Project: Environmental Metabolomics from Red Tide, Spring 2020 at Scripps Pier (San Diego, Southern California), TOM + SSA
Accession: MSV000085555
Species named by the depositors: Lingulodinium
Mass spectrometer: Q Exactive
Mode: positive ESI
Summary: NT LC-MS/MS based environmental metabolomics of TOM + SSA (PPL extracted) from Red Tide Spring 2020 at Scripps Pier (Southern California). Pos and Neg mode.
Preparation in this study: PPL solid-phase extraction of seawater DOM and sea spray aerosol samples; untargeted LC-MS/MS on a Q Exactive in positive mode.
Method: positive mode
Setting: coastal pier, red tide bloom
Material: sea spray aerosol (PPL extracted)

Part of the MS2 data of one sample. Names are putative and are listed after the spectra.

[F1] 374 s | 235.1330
79.055[172] C6H7+
81.070[196] C6H9+
93.070[306] C7H9+
95.050[294] C6H7O+
95.086[263] C7H11+
105.070[302] C8H9+
107.086[311] C8H11+
109.065[203] C7H9O+
119.086[437] C9H11+
121.065[223] C8H9O+
121.102[219]
123.081[180]
131.086[251] C10H11+
133.101[349]
143.086[264] C11H11+ (C3H8O3 lost)
145.101[218] C11H13+ (C3H6O3 lost)
147.081[213] C10H11O+ (C4H8O2 lost)
147.117[327] C11H15+ (C3H4O3 lost)
157.101[363] C12H13+ (C2H6O3 lost)
159.117[735] C12H15+ (C2H4O3 lost)
161.096[268] C11H13O+ (C3H6O2 lost)
161.132[177] C12H17+ (C2H2O3 lost)
171.081[242] C12H11O+ (C2H8O2 lost)
171.117[234] C13H15+ (CH2O2 + H2O lost)
173.133[205] C13H17+ (CH2O3 lost)
175.076[288] C11H11O2+ (C3H8O lost)
175.112[402] C12H15O+ (C2H4O2 lost)
177.127[175] C12H17O+ (C2H2O2 lost)
189.091[374] C12H13O2+ (C2H6O lost)
189.127[394] C13H17O+ (CH2O2 lost)
199.075[234]
199.148[309]
217.086[659]
217.122[492] C14H17O2+ (H2O lost)
217.158[302]
235.132[1000] precursor
[F2] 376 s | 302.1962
81.069[110] C6H9+
93.070[90] C7H9+
95.049[94] C6H7O+
95.086[151] C7H11+
97.065[88] C6H9O+
99.045[107] C5H7O2+
107.086[133] C8H11+
109.065[122] C7H9O+
109.102[211] C8H13+
111.044[110] C6H7O2+
113.060[133] C6H9O2+
119.086[99] C9H11+
121.101[76]
123.081[223]
127.076[90] C7H11O2+
133.101[126]
141.091[74] C8H13O2+
147.117[107] C11H15+
149.096[85]
149.133[80] C11H17+
155.107[78] C9H15O2+
161.096[100] C11H13O+
163.076[89] C10H11O2+
175.112[109] C12H15O+
179.107[92]
189.128[86] C13H17O+
193.123[86] C12H17O2+
203.143[150] C14H19O+ (CH9NO4 lost)
207.138[203] C13H19O2+ (C2H9NO3 lost)
221.154[301] C14H21O2+ (CH7NO3 lost)
231.138[250] C15H19O2+ (H9NO3 lost)
242.175[243] C13H24NO3+ (C2H4O2 lost)
249.149[1000] C15H21O3+ (2 H2O + NH3 lost)
267.123[135]
267.159[396] C15H23O4+ (H2O + NH3 lost)
285.134[101]
[F3] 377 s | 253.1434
81.071[302] C6H9+
93.070[310] C7H9+
95.050[246] C6H7O+
95.086[386] C7H11+
99.045[336] C5H7O2+
105.070[355] C8H9+
107.086[380] C8H11+
109.065[355] C7H9O+
109.102[251] C8H13+
111.044[264] C6H7O2+
113.060[240] C6H9O2+
119.086[463] C9H11+
121.101[283]
123.081[382]
125.060[240] C7H9O2+
133.101[463]
135.081[238]
137.096[250]
147.117[477] C11H15+
149.096[266]
151.076[262] C9H11O2+
157.101[285] C12H13+ (C2H8O4 lost)
159.117[351] C12H15+ (C2H6O4 lost)
161.096[275] C11H13O+ (C3H8O3 lost)
171.117[263] C13H15+ (CH6O4 lost)
175.112[479] C12H15O+ (C2H6O3 lost)
179.107[235] C11H15O2+ (C3H6O2 lost)
189.128[549] C13H17O+ (CH2O2 + H2O lost)
193.122[507] C12H17O2+ (C2H4O2 lost)
207.138[688] C13H19O2+ (CH2O2 lost)
217.123[582] C14H17O2+ (2 H2O lost)
217.158[259]
221.117[297] C13H17O3+ (CH4O lost)
235.133[1000] C14H19O3+ (H2O lost)
235.170[401]
253.143[607] precursor
[F4] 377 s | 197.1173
79.055[36] C6H7+
81.071[81] C6H9+
83.050[134] C5H7O+
91.055[55] C7H7+
93.070[72] C7H9+
95.050[58] C6H7O+
95.086[136] C7H11+
97.065[33] C6H9O+
99.045[35]
105.070[79] C8H9+ (C3H8O3 lost)
107.086[63] C8H11+ (C3H6O3 lost)
109.065[69] C7H9O+ (C4H8O2 lost)
109.102[100] C8H13+ (C3H4O3 lost)
119.086[155] C9H11+ (C2H6O3 lost)
121.065[31] C8H9O+ (C3H8O2 lost)
121.101[75]
123.044[30] C7H7O2+ (C4H10O lost)
123.081[292]
123.117[28] C9H15+ (C2H2O3 lost)
133.101[100]
135.117[38]
137.060[90] C8H9O2+ (C3H8O lost)
137.096[1000]
137.132[36]
139.075[24]
141.091[44]
151.075[97] C9H11O2+ (C2H6O lost)
151.112[91] C10H15O+ (CH2O2 lost)
161.096[49] C11H13O+ (2 H2O lost)
161.133[89]
165.055[28]
165.091[685] C10H13O2+ (CH4O lost)
179.071[27]
179.107[134] C11H15O2+ (H2O lost)
179.143[192]
197.117[119] precursor
[F5] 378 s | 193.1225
79.055[89] C6H7+
81.071[152] C6H9+
83.050[79] C5H7O+
91.055[196] C7H7+
93.070[185] C7H9+
95.050[200] C6H7O+ (C6H10O lost)
95.086[142] C7H11+ (C5H6O2 lost)
105.070[410] C8H9+ (C4H8O2 lost)
107.086[190] C8H11+ (C4H6O2 lost)
109.065[186] C7H9O+ (C5H8O lost)
109.102[94] C8H13+ (C4H4O2 lost)
111.044[179] C6H7O2+ (C6H10 lost)
119.086[412] C9H11+ (C3H6O2 lost)
121.101[85]
123.045[75] C7H7O2+ (C5H10 lost)
123.081[131]
131.086[124] C10H11+ (C2H6O2 lost)
133.029[64]
133.065[103] C9H9O+ (C3H8O lost)
133.101[462]
135.081[257]
135.117[142] C10H15+ (C2H2O2 lost)
137.060[77] C8H9O2+ (C4H8 lost)
137.096[69]
147.081[268] C10H11O+ (C2H6O lost)
147.117[1000] C11H15+ (CH2O2 lost)
149.096[108]
151.075[151] C9H11O2+ (C3H6 lost)
151.112[216] C10H15O+ (C2H2O lost)
157.101[146] C12H13+ (2 H2O lost)
165.091[136] C10H13O2+ (C2H4 lost)
165.128[220] C11H17O+ (CO lost)
175.076[266]
175.112[416] C12H15O+ (H2O lost)
175.148[125]
193.122[597] precursor
[F6] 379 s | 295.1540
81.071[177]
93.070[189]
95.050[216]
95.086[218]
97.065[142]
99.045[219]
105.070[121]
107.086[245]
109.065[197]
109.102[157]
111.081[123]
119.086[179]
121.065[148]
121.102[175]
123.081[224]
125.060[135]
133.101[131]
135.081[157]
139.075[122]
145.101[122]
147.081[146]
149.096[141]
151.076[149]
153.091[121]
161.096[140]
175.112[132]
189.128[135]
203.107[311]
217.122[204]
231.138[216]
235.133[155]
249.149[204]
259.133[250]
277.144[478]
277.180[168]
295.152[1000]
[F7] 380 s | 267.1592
81.071[212] C6H9+
93.070[217] C7H9+
95.050[183] C6H7O+
95.086[231] C7H11+
99.045[369] C5H7O2+
105.070[198] C8H9+
107.086[256] C8H11+
109.065[236] C7H9O+
113.060[172] C6H9O2+
119.086[247] C9H11+
121.101[194]
123.081[341]
133.101[232]
135.081[226]
137.096[302]
145.101[200] C11H13+
147.081[178] C10H11O+
147.117[193] C11H15+
149.096[203]
151.075[271] C9H11O2+
161.096[261] C11H13O+
161.133[172] C12H17+
163.075[189] C10H11O2+
165.091[200] C10H13O2+
179.107[181] C11H15O2+ (C4H8O2 lost)
185.133[177] C14H17+ (CH6O4 lost)
189.127[315] C13H17O+ (C2H6O3 lost)
203.143[361] C14H19O+ (CH2O2 + H2O lost)
207.102[293] C12H15O3+ (C3H8O lost)
207.138[249] C13H19O2+ (C2H4O2 lost)
221.118[190] C13H17O3+ (C2H6O lost)
221.153[275] C14H21O2+ (CH2O2 lost)
231.138[558] C15H19O2+ (2 H2O lost)
249.112[223]
249.149[1000] C15H21O3+ (H2O lost)
267.158[514] precursor
[F8] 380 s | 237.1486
81.071[223] C6H9+
93.070[279] C7H9+
95.050[252]
95.086[252] C7H11+
99.045[151]
105.070[275] C8H9+
107.086[302] C8H11+
109.065[318] C7H9O+
109.102[151] C8H13+
111.044[168]
119.086[329] C9H11+
121.065[191] C8H9O+
121.101[213]
123.081[513]
131.086[271] C10H11+
133.101[299]
135.081[268]
137.096[163]
145.101[240] C11H13+ (C3H8O3 lost)
149.096[269]
159.117[574] C12H15+ (C2H6O3 lost)
161.096[189] C11H13O+ (C3H8O2 lost)
163.076[181] C10H11O2+ (C4H10O lost)
163.112[244] C11H15O+ (C3H6O2 lost)
173.133[375] C13H17+ (CH2O2 + H2O lost)
177.091[456] C11H13O2+ (C3H8O lost)
177.127[358] C12H17O+ (C2H4O2 lost)
179.107[268] C11H15O2+ (C3H6O lost)
191.107[368] C12H15O2+ (C2H6O lost)
191.143[307] C13H19O+ (CH2O2 lost)
201.127[305] C14H17O+ (2 H2O lost)
201.164[153]
205.050[328]
219.103[349]
219.138[908] C14H19O2+ (H2O lost)
237.147[1000] precursor
[F9] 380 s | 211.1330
79.055[106] C6H7+
81.071[257] C6H9+
83.050[133] C5H7O+
85.065[136] C5H9O+
91.055[165] C7H7+
93.070[212] C7H9+
95.050[214] C6H7O+
95.086[267] C7H11+
97.065[147] C6H9O+
99.045[189] C5H7O2+
105.070[337] C8H9+
107.086[321] C8H11+
109.065[319] C7H9O+
109.102[232] C8H13+
113.060[252] C6H9O2+ (C6H10O lost)
119.086[325] C9H11+ (C3H8O3 lost)
121.101[164]
123.044[150] C7H7O2+ (C5H12O lost)
123.081[241]
123.117[197] C9H15+ (C3H4O3 lost)
133.101[344]
135.081[368]
135.117[116] C10H15+ (C2H4O3 lost)
137.060[231] C8H9O2+ (C4H10O lost)
137.096[186]
147.117[1000] C11H15+ (CH2O2 + H2O lost)
151.076[410] C9H11O2+ (C3H8O lost)
151.112[595] C10H15O+ (C2H4O2 lost)
165.091[252] C10H13O2+ (C2H6O lost)
165.127[519] C11H17O+ (CH2O2 lost)
175.112[435] C12H15O+ (2 H2O lost)
175.148[125]
179.070[175]
193.086[179]
193.122[648] C12H17O2+ (H2O lost)
211.133[283] precursor
[F10] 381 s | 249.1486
81.071[182] C6H9+
93.070[236] C7H9+
95.050[301] C6H7O+
95.086[228] C7H11+
105.070[212] C8H9+
107.086[249] C8H11+
109.065[188] C7H9O+
111.044[219] C6H7O2+
119.086[253] C9H11+
121.065[196] C8H9O+
121.101[175]
123.081[187]
131.086[176] C10H11+
133.101[229]
135.081[256]
135.117[165] C10H15+
145.101[206] C11H13+
147.081[185] C10H11O+
149.096[218]
157.101[168] C12H13+ (C3H8O3 lost)
161.096[301] C11H13O+ (C4H8O2 lost)
163.075[317] C10H11O2+ (C5H10O lost)
165.066[348]
171.117[203] C13H15+ (C2H6O3 lost)
179.107[165] C11H15O2+ (C4H6O lost)
185.133[178] C14H17+ (CH2O2 + H2O lost)
189.091[304] C12H13O2+ (C3H8O lost)
189.128[315] C13H17O+ (C2H4O2 lost)
191.107[167] C12H15O2+ (C3H6O lost)
203.107[271] C13H15O2+ (C2H6O lost)
203.143[305] C14H19O+ (CH2O2 lost)
213.092[185]
213.128[172] C15H17O+ (2 H2O lost)
231.102[446]
231.138[555] C15H19O2+ (H2O lost)
249.149[1000] precursor
[F11] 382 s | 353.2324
81.070[30] C6H9+
83.050[17] C5H7O+
93.070[32] C7H9+
95.050[24] C6H7O+
95.086[32] C7H11+
97.065[28] C6H9O+
99.045[27] C5H7O2+
105.070[18] C8H9+
107.086[31] C8H11+
109.065[31] C7H9O+
109.102[27] C8H13+
111.045[17] C6H7O2+
111.081[17] C7H11O+
113.060[23] C6H9O2+
119.086[23] C9H11+
121.065[23] C8H9O+
121.101[17]
123.081[25]
125.060[21] C7H9O2+
133.101[17]
135.081[24]
135.117[19] C10H15+
137.096[36]
139.075[20] C8H11O2+
149.096[22]
151.075[24] C9H11O2+
153.091[18] C9H13O2+
165.091[18] C10H13O2+
177.091[17] C11H13O2+
307.226[29]
317.174[25]
317.211[27] C20H29O3+ (2 H2O lost)
335.148[16]
335.186[20]
335.221[224] C20H31O4+ (H2O lost)
353.232[1000] precursor
[F12] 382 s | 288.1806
81.070[203] C6H9+
93.070[217] C7H9+
95.086[282] C7H11+
97.065[172] C6H9O+
99.045[173] C5H7O2+
105.070[158] C8H9+
107.086[351] C8H11+
109.065[486] C7H9O+
109.102[438] C8H13+
113.060[173] C6H9O2+
119.086[209] C9H11+
121.101[169]
123.081[159]
133.101[447]
135.081[366]
135.117[174] C10H15+
137.096[202]
147.117[188] C11H15+
149.060[300] C9H9O2+
151.112[767] C10H15O+
175.112[342] C12H15O+
179.107[271] C11H15O2+
189.127[233] C13H17O+ (CH9NO4 lost)
193.122[789] C12H17O2+ (C2H9NO3 lost)
195.090[151]
203.107[192] C13H15O2+ (CH11NO3 lost)
207.138[431] C13H19O2+ (CH7NO3 lost)
210.149[438] C12H20NO2+ (C2H6O3 lost)
211.133[479] C12H19O3+ (C2H7NO2 lost)
217.122[254] C14H17O2+ (H9NO3 lost)
221.117[1000] C13H17O3+ (CH9NO2 lost)
225.148[168] C13H21O3+ (CH5NO2 lost)
235.133[569] C14H19O3+ (2 H2O + NH3 lost)
239.128[283] C13H19O4+ (CH7NO lost)
253.143[903] C14H21O4+ (H2O + NH3 lost)
271.154[259] C14H23O5+ (NH3 lost)

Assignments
F1 (235.1330): Ion formula C14H19O3+; adduct and structure open.
F2 (302.1962): Ion formula C15H28NO5+; adduct and structure open.
F3 (253.1434): Ion formula C14H21O4+; adduct and structure open.
F4 (197.1173): Level 3: related to the [M+H]+ ion of Methyl jasmonate, CCC=CCC1C(=O)CCC1CC(=O)OC, with -C2H4 (-28.0313 Da). Ion C11H17O3+, neutral C11H16O3. The link is tentative.
F5 (193.1225): Ion formula C12H17O2+; adduct and structure open.
F6 (295.1540): No confident match or formula.
F7 (267.1592): Ion formula C15H23O4+; adduct and structure open.
F8 (237.1486): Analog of parthenolide (C=C1C(=O)OC2C1CCC(C)=CCCC1(C)OC21); mass difference -12.0000, -C. Formula C14H20O3, [M+H]+. The formula is firmer than the structure.
F9 (211.1330): Ion formula C12H19O3+; adduct and structure open.
F10 (249.1486): Ion formula C15H21O3+; adduct and structure open.
F11 (353.2324): Ion formula C20H33O5+; adduct and structure open.
F12 (288.1806): Ion formula C14H26NO5+; adduct and structure open.
